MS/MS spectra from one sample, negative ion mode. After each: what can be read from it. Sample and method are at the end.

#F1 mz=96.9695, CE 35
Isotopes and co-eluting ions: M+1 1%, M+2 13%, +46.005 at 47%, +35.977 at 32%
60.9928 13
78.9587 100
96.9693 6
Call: The ion is H2O4P-. Possibly formed in the source. RT = 7.0 min.
Peak formulas, by exact mass: 96.9693 = H2O4P- (precursor); 78.9587 = O3P- loss of H2O

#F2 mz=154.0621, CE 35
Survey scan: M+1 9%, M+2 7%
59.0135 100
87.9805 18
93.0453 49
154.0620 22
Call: Likely formula C6H9N3O2 ([M-H]-, ion C6H8N3O2-). RT = 7.0 min.
Ranked candidates for C6H9N3O2 [M-H]-: histidine, NC(Cc1c[nH]cn1)C(=O)O, p=0.26; not listed, p=0.74
Peak formulas, by exact mass: 154.0620 = C6H8N3O2- (precursor); 93.0453 = C5H5N2- loss of CH3NO2; 59.0135 = C2H3O2- loss of C4H5N3

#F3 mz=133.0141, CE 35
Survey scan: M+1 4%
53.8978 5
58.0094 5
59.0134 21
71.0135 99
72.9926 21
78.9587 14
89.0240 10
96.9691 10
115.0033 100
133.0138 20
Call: [M-H]- of Malic acid (C4H6O5); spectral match. O=C(O)CC(O)C(=O)O A positional isomer or stereoisomer could give the same spectrum. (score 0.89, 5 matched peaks). RT = 6.8 min.
Peak formulas, by exact mass: 133.0138 = C4H5O5- (precursor); 115.0033 = C4H3O4- loss of H2O; 89.0240 = C3H5O3- loss of CO2; 72.9926 = C2HO3- loss of C2H4O2; 71.0135 = C3H3O2- loss of CH2O3; 59.0134 = C2H3O2- acetate or sugar cross-ring ion

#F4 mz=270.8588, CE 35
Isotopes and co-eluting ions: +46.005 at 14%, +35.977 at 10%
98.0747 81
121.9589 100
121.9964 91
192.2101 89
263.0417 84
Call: Unknown. RT = 7.0 min

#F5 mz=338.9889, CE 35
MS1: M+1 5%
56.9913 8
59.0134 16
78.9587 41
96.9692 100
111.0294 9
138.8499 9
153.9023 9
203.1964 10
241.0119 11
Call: Likely formula C6H14O12P2 ([M-H]-, ion C6H13O12P2-). RT = 6.8 min.
Ranked candidates for C6H14O12P2 [M-H]-: Fosfructose, O=P(O)(O)OCC1OC(O)(COP(=O)(O)O)C(O)C1O, p=0.30; 1,6-di-O-phosphono-fructose, O=C(COP(=O)(O)O)C(O)C(O)C(O)COP(=O)(O)O, p=0.14; Fructose 2,6-bisphosphate, O=P(O)(O)OCC1OC(CO)(OP(=O)(O)O)C(O)C1O, p=0.13; not listed, p=0.43
Peak formulas, by exact mass: 241.0119 = C6H10O8P- loss of H3PO4; 111.0294 = C2H7O5-; 96.9692 = H2O4P-; 78.9587 = O3P-; 59.0134 = C2H3O2-

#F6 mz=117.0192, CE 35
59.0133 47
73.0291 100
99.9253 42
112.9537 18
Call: The ion is C4H5O4-. RT = 6.8 min.
Peak formulas, by exact mass: 73.0291 = C3H5O2- loss of CO2; 59.0133 = C2H3O2- loss of C2H2O2

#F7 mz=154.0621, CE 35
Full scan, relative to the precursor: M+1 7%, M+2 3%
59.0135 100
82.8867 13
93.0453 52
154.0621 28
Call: Likely formula C6H9N3O2 ([M-H]-, ion C6H8N3O2-). RT = 6.8 min.
Peak formulas, by exact mass: 154.0621 = C6H8N3O2- (precursor); 93.0453 = C5H5N2- loss of CH3NO2; 59.0135 = C2H3O2- loss of C4H5N3

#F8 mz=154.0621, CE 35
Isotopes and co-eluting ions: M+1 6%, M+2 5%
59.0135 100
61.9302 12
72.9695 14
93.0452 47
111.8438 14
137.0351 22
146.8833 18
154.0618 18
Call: C6H9N3O2, seen as [M-H]-; assigned to histidine, NC(Cc1c[nH]cn1)C(=O)O. Likely class: Carboxylic acids and derivatives. RT = 6.7 min.
Ranked candidates for C6H9N3O2 [M-H]-: histidine, NC(Cc1c[nH]cn1)C(=O)O, p=0.91; not listed, p=0.09
Peak formulas, by exact mass: 154.0618 = C6H8N3O2- (precursor); 137.0351 = C6H5N2O2- loss of NH3; 93.0452 = C5H5N2- loss of CH3NO2; 59.0135 = C2H3O2- acetate or sugar cross-ring ion

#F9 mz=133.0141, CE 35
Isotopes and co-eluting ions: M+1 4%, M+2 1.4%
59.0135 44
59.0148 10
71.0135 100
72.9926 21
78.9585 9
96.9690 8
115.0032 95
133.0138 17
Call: The ion is C4H5O5-. RT = 7.0 min.
Peak formulas, by exact mass: 133.0138 = C4H5O5- (precursor); 115.0032 = C4H3O4- loss of H2O; 72.9926 = C2HO3- loss of C2H4O2; 71.0135 = C3H3O2- loss of CH2O3; 59.0135 = C2H3O2- loss of C2H2O3

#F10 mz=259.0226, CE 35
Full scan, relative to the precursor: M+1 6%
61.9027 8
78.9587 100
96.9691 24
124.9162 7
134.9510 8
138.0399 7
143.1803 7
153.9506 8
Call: Likely formula C6H13O9P ([M-H]-, ion C6H12O9P-). RT = 6.8 min.
Peak formulas, by exact mass: 96.9691 = H2O4P-; 78.9587 = O3P-

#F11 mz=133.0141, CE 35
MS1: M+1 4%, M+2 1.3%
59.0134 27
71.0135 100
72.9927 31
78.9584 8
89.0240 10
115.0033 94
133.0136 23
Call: [M-H]- of Malic acid (C4H6O5); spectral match. O=C(O)CC(O)C(=O)O. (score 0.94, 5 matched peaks). RT = 6.9 min.
Peak formulas, by exact mass: 133.0136 = C4H5O5- (precursor); 115.0033 = C4H3O4- loss of H2O; 89.0240 = C3H5O3- loss of CO2; 72.9927 = C2HO3- loss of C2H4O2; 71.0135 = C3H3O2- loss of CH2O3; 59.0134 = C2H3O2- acetate or sugar cross-ring ion

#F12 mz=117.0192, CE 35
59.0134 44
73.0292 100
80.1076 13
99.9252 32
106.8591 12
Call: The ion is C4H5O4-. RT = 6.9 min.
Peak formulas, by exact mass: 73.0292 = C3H5O2- loss of CO2; 59.0134 = C2H3O2- loss of C2H2O2

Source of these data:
Organism or sample type: Vibrio cholerae
Instrument: Thermo Fusion Orbitrap
Study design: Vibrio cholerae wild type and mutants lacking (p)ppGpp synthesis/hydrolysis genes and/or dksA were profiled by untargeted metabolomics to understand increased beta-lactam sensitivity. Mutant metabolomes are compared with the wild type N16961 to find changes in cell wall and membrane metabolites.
Method: hilic neg
Strain: N16961 background
Material: bacterial cells
Sample: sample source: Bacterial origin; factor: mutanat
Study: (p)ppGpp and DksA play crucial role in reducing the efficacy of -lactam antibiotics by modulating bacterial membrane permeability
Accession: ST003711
